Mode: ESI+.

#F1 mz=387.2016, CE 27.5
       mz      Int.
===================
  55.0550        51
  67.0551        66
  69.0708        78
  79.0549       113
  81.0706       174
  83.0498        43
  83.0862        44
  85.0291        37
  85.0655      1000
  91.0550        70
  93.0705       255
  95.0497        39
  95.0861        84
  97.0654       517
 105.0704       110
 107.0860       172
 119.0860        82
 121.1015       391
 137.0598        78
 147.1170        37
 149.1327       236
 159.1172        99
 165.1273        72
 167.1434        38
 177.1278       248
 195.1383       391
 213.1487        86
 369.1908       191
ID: The ion is C19H31O8+. Estimated probability 0.97.
Peaks: m/z 369.1908 C19H29O7+ loss of H2O | m/z 213.1487 C12H21O3+ | m/z 195.1383 C12H19O2+ | m/z 177.1278 C12H17O+ | m/z 165.1273 C11H17O+ | m/z 159.1172 C12H15+ | m/z 149.1327 C11H17+ | m/z 137.0598 C8H9O2+ | m/z 121.1015 C9H13+ | m/z 119.0860 C9H11+ | m/z 107.0860 C8H11+ | m/z 105.0704 C8H9+ | m/z 97.0654 C6H9O+ | m/z 95.0861 C7H11+ | m/z 93.0705 C7H9+ | m/z 91.0550 C7H7+ | m/z 85.0655 C5H9O+ | m/z 83.0862 C6H11+ | m/z 83.0498 C5H7O+ | m/z 81.0706 C6H9+ | m/z 79.0549 C6H7+ | m/z 69.0708 C5H9+ | m/z 67.0551 C5H7+ | m/z 55.0550 C4H7+

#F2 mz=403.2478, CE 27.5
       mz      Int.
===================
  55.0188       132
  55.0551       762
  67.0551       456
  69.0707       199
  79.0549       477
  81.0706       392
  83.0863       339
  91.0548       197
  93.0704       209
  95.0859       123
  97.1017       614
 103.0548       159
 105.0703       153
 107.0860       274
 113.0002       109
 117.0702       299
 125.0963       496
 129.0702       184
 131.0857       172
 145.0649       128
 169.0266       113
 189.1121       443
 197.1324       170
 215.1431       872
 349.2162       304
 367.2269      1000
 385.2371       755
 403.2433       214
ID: The ion is C24H35O5+. Estimated probability 0.99.
Peaks: m/z 367.2269 C24H31O3+ loss of 2 H2O | m/z 349.2162 C24H29O2+ loss of 3 H2O | m/z 215.1431 C15H19O+ | m/z 197.1324 C15H17+ | m/z 189.1121 C9H17O4+ | m/z 145.0649 C10H9O+ | m/z 131.0857 C10H11+ | m/z 129.0702 C10H9+ | m/z 125.0963 C8H13O+ | m/z 117.0702 C9H9+ | m/z 107.0860 C8H11+ | m/z 105.0703 C8H9+ | m/z 103.0548 C8H7+ | m/z 97.1017 C7H13+ | m/z 95.0859 C7H11+ | m/z 93.0704 C7H9+ | m/z 91.0548 C7H7+ | m/z 83.0863 C6H11+ | m/z 81.0706 C6H9+ | m/z 79.0549 C6H7+ | m/z 69.0707 C5H9+ | m/z 67.0551 C5H7+ | m/z 55.0551 C4H7+ | m/z 55.0188 C3H3O+

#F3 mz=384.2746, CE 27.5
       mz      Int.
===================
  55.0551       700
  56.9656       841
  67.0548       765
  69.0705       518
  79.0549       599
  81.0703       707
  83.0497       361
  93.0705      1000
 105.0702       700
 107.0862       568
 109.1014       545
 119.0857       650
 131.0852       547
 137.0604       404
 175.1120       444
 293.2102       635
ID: Ion C21H38NO5+, likely [M+NH4]+ of C21H34O5; structure open. Estimated probability 0.91.
Peaks: m/z 175.1120 C12H15O+ | m/z 137.0604 C8H9O2+ | m/z 131.0852 C10H11+ | m/z 119.0857 C9H11+ | m/z 109.1014 C8H13+ | m/z 107.0862 C8H11+ | m/z 105.0702 C8H9+ | m/z 93.0705 C7H9+ | m/z 83.0497 C5H7O+ | m/z 81.0703 C6H9+ | m/z 79.0549 C6H7+ | m/z 69.0705 C5H9+ | m/z 67.0548 C5H7+ | m/z 55.0551 C4H7+
Ranked candidates for C21H34O5 [M+NH4]+: Arbaprostil, CCCCCC(C)(O)C=CC1C(O)CC(=O)C1CC=CCCCC(=O)O: 0.10 | other: 0.90

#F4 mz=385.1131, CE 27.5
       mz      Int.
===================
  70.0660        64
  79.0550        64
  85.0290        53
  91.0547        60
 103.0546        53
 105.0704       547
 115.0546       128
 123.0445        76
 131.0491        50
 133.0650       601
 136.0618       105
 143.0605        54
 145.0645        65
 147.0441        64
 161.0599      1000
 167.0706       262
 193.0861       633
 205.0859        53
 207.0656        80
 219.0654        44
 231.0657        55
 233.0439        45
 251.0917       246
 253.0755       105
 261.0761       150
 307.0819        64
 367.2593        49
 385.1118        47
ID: Ion C17H21O10+, likely [M+H]+ of C17H20O10; structure open. Estimated probability 0.93.
Peaks: m/z 385.1118 C17H21O10+ precursor | m/z 307.0819 C15H15O7+ loss of C2H6O3 | m/z 261.0761 C14H13O5+ | m/z 251.0917 C13H15O5+ | m/z 231.0657 C13H11O4+ | m/z 219.0654 C12H11O4+ | m/z 207.0656 C11H11O4+ | m/z 205.0859 C12H13O3+ | m/z 193.0861 C11H13O3+ | m/z 167.0706 C9H11O3+ | m/z 161.0599 C10H9O2+ | m/z 147.0441 C9H7O2+ | m/z 145.0645 C10H9O+ | m/z 133.0650 C9H9O+ | m/z 131.0491 C9H7O+ | m/z 123.0445 C7H7O2+ | m/z 115.0546 C9H7+ | m/z 105.0704 C8H9+ | m/z 103.0546 C8H7+ | m/z 91.0547 C7H7+ | m/z 85.0290 C4H5O2+ | m/z 79.0550 C6H7+

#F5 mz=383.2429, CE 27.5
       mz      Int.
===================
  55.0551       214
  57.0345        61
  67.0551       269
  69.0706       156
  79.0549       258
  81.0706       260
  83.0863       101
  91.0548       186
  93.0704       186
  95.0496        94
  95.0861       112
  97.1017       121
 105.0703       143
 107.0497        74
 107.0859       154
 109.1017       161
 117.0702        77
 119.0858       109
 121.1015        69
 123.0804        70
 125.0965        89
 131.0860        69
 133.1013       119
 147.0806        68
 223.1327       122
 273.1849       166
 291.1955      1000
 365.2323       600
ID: The ion is C21H35O6+. Estimated probability 1.00.
Peaks: m/z 365.2323 C21H33O5+ loss of H2O | m/z 291.1955 C18H27O3+ loss of C3H8O3 | m/z 273.1849 C18H25O2+ | m/z 223.1327 C13H19O3+ | m/z 147.0806 C10H11O+ | m/z 133.1013 C10H13+ | m/z 131.0860 C10H11+ | m/z 125.0965 C8H13O+ | m/z 123.0804 C8H11O+ | m/z 121.1015 C9H13+ | m/z 119.0858 C9H11+ | m/z 117.0702 C9H9+ | m/z 109.1017 C8H13+ | m/z 107.0859 C8H11+ | m/z 107.0497 C7H7O+ | m/z 105.0703 C8H9+ | m/z 97.1017 C7H13+ | m/z 95.0861 C7H11+ | m/z 95.0496 C6H7O+ | m/z 93.0704 C7H9+ | m/z 91.0548 C7H7+ | m/z 83.0863 C6H11+ | m/z 81.0706 C6H9+ | m/z 79.0549 C6H7+ | m/z 69.0706 C5H9+ | m/z 67.0551 C5H7+ | m/z 57.0345 C3H5O+ | m/z 55.0551 C4H7+

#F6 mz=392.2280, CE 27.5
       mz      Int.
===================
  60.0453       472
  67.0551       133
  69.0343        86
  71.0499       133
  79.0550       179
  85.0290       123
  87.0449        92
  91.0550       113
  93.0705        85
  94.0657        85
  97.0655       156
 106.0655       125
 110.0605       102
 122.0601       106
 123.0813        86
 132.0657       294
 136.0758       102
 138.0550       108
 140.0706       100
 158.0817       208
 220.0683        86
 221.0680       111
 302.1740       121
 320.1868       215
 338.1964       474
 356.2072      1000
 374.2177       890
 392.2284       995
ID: Ion C18H34NO8+, likely [M+H]+ of C18H33NO8; structure open. Likely class: Pyrrolidines. Estimated probability 0.98.
Peaks: m/z 392.2284 C18H34NO8+ precursor | m/z 374.2177 C18H32NO7+ loss of H2O | m/z 356.2072 C18H30NO6+ loss of 2 H2O | m/z 338.1964 C18H28NO5+ loss of 3 H2O | m/z 320.1868 C18H26NO4+ loss of H8O4 | m/z 158.0817 C7H12NO3+ | m/z 140.0706 C7H10NO2+ | m/z 138.0550 C7H8NO2+ | m/z 136.0758 C8H10NO+ | m/z 132.0657 C5H10NO3+ | m/z 123.0813 C8H11O+ | m/z 122.0601 C7H8NO+ | m/z 110.0605 C6H8NO+ | m/z 106.0655 C7H8N+ | m/z 97.0655 C6H9O+ | m/z 94.0657 C6H8N+ | m/z 93.0705 C7H9+ | m/z 91.0550 C7H7+ | m/z 87.0449 C4H7O2+ | m/z 85.0290 C4H5O2+ | m/z 79.0550 C6H7+ | m/z 71.0499 C4H7O+ | m/z 69.0343 C4H5O+ | m/z 67.0551 C5H7+ | m/z 60.0453 C2H6NO+

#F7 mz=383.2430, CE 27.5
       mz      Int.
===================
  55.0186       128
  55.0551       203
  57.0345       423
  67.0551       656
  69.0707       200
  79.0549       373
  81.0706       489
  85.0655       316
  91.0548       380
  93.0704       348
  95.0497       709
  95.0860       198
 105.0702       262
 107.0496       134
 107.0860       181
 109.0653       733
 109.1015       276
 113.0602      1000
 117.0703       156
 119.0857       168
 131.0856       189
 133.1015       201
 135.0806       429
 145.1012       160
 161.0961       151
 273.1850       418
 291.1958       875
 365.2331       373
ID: The ion is C21H35O6+. Estimated probability 0.99.
Peaks: m/z 365.2331 C21H33O5+ loss of H2O | m/z 291.1958 C18H27O3+ loss of C3H8O3 | m/z 273.1850 C18H25O2+ | m/z 161.0961 C11H13O+ | m/z 145.1012 C11H13+ | m/z 135.0806 C9H11O+ | m/z 133.1015 C10H13+ | m/z 131.0856 C10H11+ | m/z 119.0857 C9H11+ | m/z 117.0703 C9H9+ | m/z 113.0602 C6H9O2+ | m/z 109.1015 C8H13+ | m/z 109.0653 C7H9O+ | m/z 107.0860 C8H11+ | m/z 107.0496 C7H7O+ | m/z 105.0702 C8H9+ | m/z 95.0860 C7H11+ | m/z 95.0497 C6H7O+ | m/z 93.0704 C7H9+ | m/z 91.0548 C7H7+ | m/z 85.0655 C5H9O+ | m/z 81.0706 C6H9+ | m/z 79.0549 C6H7+ | m/z 69.0707 C5H9+ | m/z 67.0551 C5H7+ | m/z 57.0345 C3H5O+ | m/z 55.0551 C4H7+ | m/z 55.0186 C3H3O+

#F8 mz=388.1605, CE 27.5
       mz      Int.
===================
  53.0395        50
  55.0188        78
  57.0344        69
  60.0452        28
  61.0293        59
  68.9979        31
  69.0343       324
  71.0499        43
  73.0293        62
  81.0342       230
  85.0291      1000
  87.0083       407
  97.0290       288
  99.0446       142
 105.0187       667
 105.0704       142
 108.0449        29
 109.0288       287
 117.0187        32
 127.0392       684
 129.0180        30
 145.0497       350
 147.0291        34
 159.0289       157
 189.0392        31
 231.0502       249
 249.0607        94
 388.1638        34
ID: Ion C17H26NO9+, likely [M+NH4]+ of C17H22O9; structure open. Estimated probability 0.99.
Peaks: m/z 388.1638 C17H26NO9+ precursor | m/z 249.0607 C9H13O8+ | m/z 231.0502 C9H11O7+ | m/z 159.0289 C6H7O5+ | m/z 145.0497 C6H9O4+ | m/z 127.0392 C6H7O3+ | m/z 109.0288 C6H5O2+ | m/z 105.0704 C8H9+ | m/z 105.0187 C3H5O4+ | m/z 99.0446 C5H7O2+ | m/z 97.0290 C5H5O2+ | m/z 87.0083 C3H3O3+ | m/z 85.0291 C4H5O2+ | m/z 81.0342 C5H5O+ | m/z 73.0293 C3H5O2+ | m/z 71.0499 C4H7O+ | m/z 69.0343 C4H5O+ | m/z 61.0293 C2H5O2+ | m/z 57.0344 C3H5O+ | m/z 55.0188 C3H3O+ | m/z 53.0395 C4H5+
Ranked candidates for C17H22O9 [M+NH4]+: O=C(O)CC(=O)OCC1OC(OCCc2ccccc2)C(O)C(O)C1O (in silico): 0.15 | other: 0.85

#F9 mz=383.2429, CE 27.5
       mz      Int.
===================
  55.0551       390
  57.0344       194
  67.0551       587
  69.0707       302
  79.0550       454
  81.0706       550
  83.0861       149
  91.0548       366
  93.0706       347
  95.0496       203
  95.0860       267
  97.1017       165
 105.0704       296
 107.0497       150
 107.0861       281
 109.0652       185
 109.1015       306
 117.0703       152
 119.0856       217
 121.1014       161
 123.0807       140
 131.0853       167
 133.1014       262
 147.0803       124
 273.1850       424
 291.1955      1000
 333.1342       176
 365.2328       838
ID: The ion is C21H35O6+. Estimated probability 1.00.
Peaks: m/z 365.2328 C21H33O5+ loss of H2O | m/z 291.1955 C18H27O3+ loss of C3H8O3 | m/z 273.1850 C18H25O2+ | m/z 147.0803 C10H11O+ | m/z 133.1014 C10H13+ | m/z 131.0853 C10H11+ | m/z 123.0807 C8H11O+ | m/z 121.1014 C9H13+ | m/z 119.0856 C9H11+ | m/z 117.0703 C9H9+ | m/z 109.1015 C8H13+ | m/z 109.0652 C7H9O+ | m/z 107.0861 C8H11+ | m/z 107.0497 C7H7O+ | m/z 105.0704 C8H9+ | m/z 97.1017 C7H13+ | m/z 95.0860 C7H11+ | m/z 95.0496 C6H7O+ | m/z 93.0706 C7H9+ | m/z 91.0548 C7H7+ | m/z 83.0861 C6H11+ | m/z 81.0706 C6H9+ | m/z 79.0550 C6H7+ | m/z 69.0707 C5H9+ | m/z 67.0551 C5H7+ | m/z 57.0344 C3H5O+ | m/z 55.0551 C4H7+

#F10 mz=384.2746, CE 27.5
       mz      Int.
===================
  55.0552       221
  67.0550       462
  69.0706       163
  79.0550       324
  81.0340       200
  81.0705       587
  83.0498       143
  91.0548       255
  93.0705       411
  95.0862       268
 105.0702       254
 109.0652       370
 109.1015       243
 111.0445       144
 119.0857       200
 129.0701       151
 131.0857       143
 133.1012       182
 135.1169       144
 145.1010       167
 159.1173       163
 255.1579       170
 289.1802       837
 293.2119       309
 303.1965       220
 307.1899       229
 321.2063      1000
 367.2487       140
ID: Ion C21H38NO5+, likely [M+NH4]+ of C21H34O5; structure open. Estimated probability 0.88.
Peaks: m/z 367.2487 C21H35O5+ loss of NH3 | m/z 321.2063 C19H29O4+ loss of C2H9NO | m/z 303.1965 C19H27O3+ loss of C2H11NO2 | m/z 293.2119 C18H29O3+ loss of C3H9NO2 | m/z 289.1802 C18H25O3+ loss of C3H13NO2 | m/z 159.1173 C12H15+ | m/z 145.1010 C11H13+ | m/z 135.1169 C10H15+ | m/z 133.1012 C10H13+ | m/z 131.0857 C10H11+ | m/z 129.0701 C10H9+ | m/z 119.0857 C9H11+ | m/z 111.0445 C6H7O2+ | m/z 109.1015 C8H13+ | m/z 109.0652 C7H9O+ | m/z 105.0702 C8H9+ | m/z 95.0862 C7H11+ | m/z 93.0705 C7H9+ | m/z 91.0548 C7H7+ | m/z 83.0498 C5H7O+ | m/z 81.0705 C6H9+ | m/z 81.0340 C5H5O+ | m/z 79.0550 C6H7+ | m/z 69.0706 C5H9+ | m/z 67.0550 C5H7+ | m/z 55.0552 C4H7+

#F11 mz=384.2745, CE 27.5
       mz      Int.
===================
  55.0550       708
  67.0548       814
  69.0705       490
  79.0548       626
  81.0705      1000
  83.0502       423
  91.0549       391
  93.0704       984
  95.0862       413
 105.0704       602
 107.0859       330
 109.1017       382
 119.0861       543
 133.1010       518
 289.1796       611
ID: The ion is C21H38NO5+. Estimated probability 1.00.
Peaks: m/z 133.1010 C10H13+ | m/z 119.0861 C9H11+ | m/z 109.1017 C8H13+ | m/z 107.0859 C8H11+ | m/z 105.0704 C8H9+ | m/z 95.0862 C7H11+ | m/z 93.0704 C7H9+ | m/z 91.0549 C7H7+ | m/z 83.0502 C5H7O+ | m/z 81.0705 C6H9+ | m/z 79.0548 C6H7+ | m/z 69.0705 C5H9+ | m/z 67.0548 C5H7+ | m/z 55.0550 C4H7+

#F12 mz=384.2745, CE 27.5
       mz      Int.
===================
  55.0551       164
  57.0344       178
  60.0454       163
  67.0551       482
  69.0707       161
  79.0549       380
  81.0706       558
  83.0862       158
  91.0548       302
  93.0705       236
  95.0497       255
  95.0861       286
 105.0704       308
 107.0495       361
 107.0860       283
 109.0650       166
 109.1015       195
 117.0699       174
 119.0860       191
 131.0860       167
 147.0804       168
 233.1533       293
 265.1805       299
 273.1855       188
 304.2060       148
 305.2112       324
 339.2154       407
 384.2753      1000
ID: The ion is C21H38NO5+. Estimated probability 0.99.
Peaks: m/z 384.2753 C21H38NO5+ precursor | m/z 305.2112 C19H29O3+ loss of C2H9NO2 | m/z 273.1855 C18H25O2+ | m/z 265.1805 C16H25O3+ | m/z 147.0804 C10H11O+ | m/z 131.0860 C10H11+ | m/z 119.0860 C9H11+ | m/z 117.0699 C9H9+ | m/z 109.1015 C8H13+ | m/z 109.0650 C7H9O+ | m/z 107.0860 C8H11+ | m/z 107.0495 C7H7O+ | m/z 105.0704 C8H9+ | m/z 95.0861 C7H11+ | m/z 95.0497 C6H7O+ | m/z 93.0705 C7H9+ | m/z 91.0548 C7H7+ | m/z 83.0862 C6H11+ | m/z 81.0706 C6H9+ | m/z 79.0549 C6H7+ | m/z 69.0707 C5H9+ | m/z 67.0551 C5H7+ | m/z 57.0344 C3H5O+ | m/z 55.0551 C4H7+

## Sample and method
Species named by the depositors: Broussonetia papyrifera
Mass spectrometer: Q Exactive
Dataset: Reference metabolome of Broussonetia papyrifera, several tissues, redundant spectra removed
